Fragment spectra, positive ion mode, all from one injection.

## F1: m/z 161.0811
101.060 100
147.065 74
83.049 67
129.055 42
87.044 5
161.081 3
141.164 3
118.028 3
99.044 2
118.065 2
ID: Assigned ions: 147.065 C6H11O4+, 101.060 C5H9O2+. C7H13O4+; most likely C7H12O4 as [M+H]+. No structure assigned. Class: Fatty Acyls. Confidence 0.99. Elutes at 102 s.
Ranked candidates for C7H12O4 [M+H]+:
Methyl hexanedioate, COC(=O)CCCCC(=O)O, p=0.48
not listed, p=0.52

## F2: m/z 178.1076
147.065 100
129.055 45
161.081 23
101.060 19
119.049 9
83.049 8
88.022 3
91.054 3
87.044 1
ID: Peaks explained: 161.081 C7H13O4+, 147.065 C6H11O4+, 129.055 C6H9O3+, 101.060 C5H9O2+. Composition C7H16NO4+; not identified further. Confidence 1.00. Elutes at 103 s.

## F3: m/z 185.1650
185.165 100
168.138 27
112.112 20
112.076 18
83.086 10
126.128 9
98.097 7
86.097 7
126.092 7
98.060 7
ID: Fragments: 168.138 C10H18NO+, 112.112 C7H14N+, 112.076 C6H10NO+. Composition C10H21N2O+; not identified further. Confidence 0.99. Elutes at 103 s.

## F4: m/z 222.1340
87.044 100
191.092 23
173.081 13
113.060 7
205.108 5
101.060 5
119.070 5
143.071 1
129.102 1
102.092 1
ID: Peaks explained: 191.092 C8H15O5+, 173.081 C8H13O4+, 87.044 C4H7O2+. Composition C9H20NO5+; not identified further. Confidence 1.00. Elutes at 106 s.

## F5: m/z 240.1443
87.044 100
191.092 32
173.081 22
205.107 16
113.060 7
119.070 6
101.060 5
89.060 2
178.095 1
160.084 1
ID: Assigned ions: 205.107 C9H17O5+, 191.092 C8H15O5+, 173.081 C8H13O4+, 87.044 C4H7O2+. Composition C9H22NO6+; not identified further. Confidence 0.99. Elutes at 107 s.

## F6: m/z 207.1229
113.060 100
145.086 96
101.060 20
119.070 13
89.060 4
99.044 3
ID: Main product ions: 145.086 C7H13O3+, 113.060 C6H9O2+, 101.060 C5H9O2+. C9H19O5+; most likely C9H18O5 as [M+H]+. No structure assigned. Confidence 0.92. Elutes at 109 s.

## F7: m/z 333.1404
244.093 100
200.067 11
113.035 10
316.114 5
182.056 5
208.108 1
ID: Assigned ions: 316.114 C12H18N3O7+, 244.093 C9H14N3O5+, 200.067 C7H10N3O4+, 182.056 C7H8N3O3+, 113.035 C4H5N2O2+. Composition C12H21N4O7+; not identified further. Confidence 0.95. Elutes at 111 s.

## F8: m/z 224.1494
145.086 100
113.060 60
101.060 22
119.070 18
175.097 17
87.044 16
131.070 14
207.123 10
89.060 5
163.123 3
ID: Peaks explained: 175.097 C8H15O4+, 145.086 C7H13O3+, 119.070 C5H11O3+, 113.060 C6H9O2+, 101.060 C5H9O2+, 87.044 C4H7O2+. Composition C9H22NO5+; not identified further. Confidence 0.99. Elutes at 111 s.

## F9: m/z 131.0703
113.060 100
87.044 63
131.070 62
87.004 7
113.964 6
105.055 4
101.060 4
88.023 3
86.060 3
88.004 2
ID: Composition C6H11O3+; not identified further. Confidence 0.98. Elutes at 114 s.

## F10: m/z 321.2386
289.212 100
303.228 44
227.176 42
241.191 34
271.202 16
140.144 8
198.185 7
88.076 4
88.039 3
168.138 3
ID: Fragments: 303.228 C15H31N2O4+, 289.212 C14H29N2O4+, 271.202 C14H27N2O3+, 241.191 C13H25N2O2+, 227.176 C12H23N2O2+, 140.144 C9H18N+. C15H33N2O5+; most likely C15H32N2O5 as [M+H]+. No structure assigned. Confidence 0.80. Elutes at 116 s.

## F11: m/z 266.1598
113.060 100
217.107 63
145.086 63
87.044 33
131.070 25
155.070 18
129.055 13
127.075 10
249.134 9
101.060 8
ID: Ion formula probably C11H24NO6+. Confidence 0.83. Elutes at 118 s.
Ranked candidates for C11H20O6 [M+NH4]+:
ascr#9, CC(CCC(=O)O)OC1OC(C)C(O)CC1O, p=0.17
not listed, p=0.83

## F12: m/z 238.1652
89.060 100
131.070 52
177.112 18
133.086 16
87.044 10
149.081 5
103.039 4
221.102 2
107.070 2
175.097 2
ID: Fragments: 177.112 C8H17O4+, 133.086 C6H13O3+, 89.060 C4H9O2+, 87.044 C4H7O2+. Composition C10H24NO5+; not identified further. Confidence 1.00. Elutes at 119 s.
Ranked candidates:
15-Crown-5, C1COCCOCCOCCOCCO1 as [M+NH4]+, p=0.24
2-[2-[2-[2-(2-aminoethoxy)ethoxy]ethoxy]ethoxy]ethanol, NCCOCCOCCOCCOCCO as [M+H]+, p=0.15
2-[2-[2-(2-ethenoxyethoxy)ethoxy]ethoxy]ethanol, C=COCCOCCOCCOCCO as [M+NH4]+, p=0.13
2-methyl-1,3,6,9,12-pentaoxacyclotetradecane, CC1OCCOCCOCCOCCO1 as [M+NH4]+, p=0.06
not listed, p=0.42

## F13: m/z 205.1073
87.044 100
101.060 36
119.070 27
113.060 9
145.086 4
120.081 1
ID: Composition C9H17O5+; not identified further. Confidence 1.00. Elutes at 120 s.

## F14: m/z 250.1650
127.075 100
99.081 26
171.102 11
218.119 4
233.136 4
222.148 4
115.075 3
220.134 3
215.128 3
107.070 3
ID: Assigned ions: 171.102 C9H15O3+, 127.075 C7H11O2+, 99.081 C6H11O+. C11H24NO5+; most likely C11H20O5 as [M+NH4]+. No structure assigned. Confidence 0.98. Elutes at 130 s.
Ranked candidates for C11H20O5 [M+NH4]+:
2-(2-hydroxyethoxy)ethyl 6-oxoheptanoate, CC(=O)CCCCC(=O)OCCOCCO, p=0.35
not listed, p=0.65

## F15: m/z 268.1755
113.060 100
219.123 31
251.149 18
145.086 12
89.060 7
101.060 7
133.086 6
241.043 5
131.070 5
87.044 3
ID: Fragments: 251.149 C11H23O6+, 219.123 C10H19O5+, 145.086 C7H13O3+, 113.060 C6H9O2+. C11H26NO6+; most likely C11H22O6 as [M+NH4]+. No structure assigned. Confidence 0.99. Elutes at 131 s.

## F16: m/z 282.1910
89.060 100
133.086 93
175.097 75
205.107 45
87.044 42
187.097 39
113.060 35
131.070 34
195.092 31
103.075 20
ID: Assigned ions: 205.107 C9H17O5+, 187.097 C9H15O4+, 133.086 C6H13O3+, 113.060 C6H9O2+, 89.060 C4H9O2+, 87.044 C4H7O2+. Composition C12H28NO6+; not identified further. Confidence 1.00. Elutes at 133 s.

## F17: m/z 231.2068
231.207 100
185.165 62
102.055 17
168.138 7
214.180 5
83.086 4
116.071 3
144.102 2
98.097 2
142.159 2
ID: Assigned ions: 214.180 C12H24NO2+, 185.165 C10H21N2O+, 168.138 C10H18NO+, 102.055 C4H8NO2+. Composition C12H27N2O2+; not identified further. Confidence 0.91. Elutes at 138 s.

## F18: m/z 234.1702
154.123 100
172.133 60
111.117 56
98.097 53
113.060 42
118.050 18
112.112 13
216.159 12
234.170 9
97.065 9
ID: Composition C11H24NO4+; not identified further. Class: Carboxylic acids and derivatives. Confidence 1.00. Elutes at 140 s.

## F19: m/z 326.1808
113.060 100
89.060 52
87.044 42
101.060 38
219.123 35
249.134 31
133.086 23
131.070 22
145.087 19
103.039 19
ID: Ion formula probably C13H28NO8+. Another ion of the same compound would help confirm this. Confidence 0.86. Elutes at 144 s.

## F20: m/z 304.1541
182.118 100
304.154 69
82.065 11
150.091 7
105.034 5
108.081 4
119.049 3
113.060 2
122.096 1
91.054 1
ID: Peaks explained: 182.118 C10H16NO2+, 150.091 C9H12NO+, 82.065 C5H8N+. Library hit: Cocaine; C17H21NO4; [M+H]+; COC(=O)C1C(OC(=O)c2ccccc2)CC2CCC1N2C. Compound class: Benzene and substituted derivatives. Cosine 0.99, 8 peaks. Elutes at 144 s.

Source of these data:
Organism or sample type: Homo sapiens
Acquired on: Q Exactive
Material: tooth powder
Clinical group: no disease reported
Method: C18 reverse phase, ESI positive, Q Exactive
Extract: methanol-water (1:1)
Dataset: phase2 1000 teeth
MassIVE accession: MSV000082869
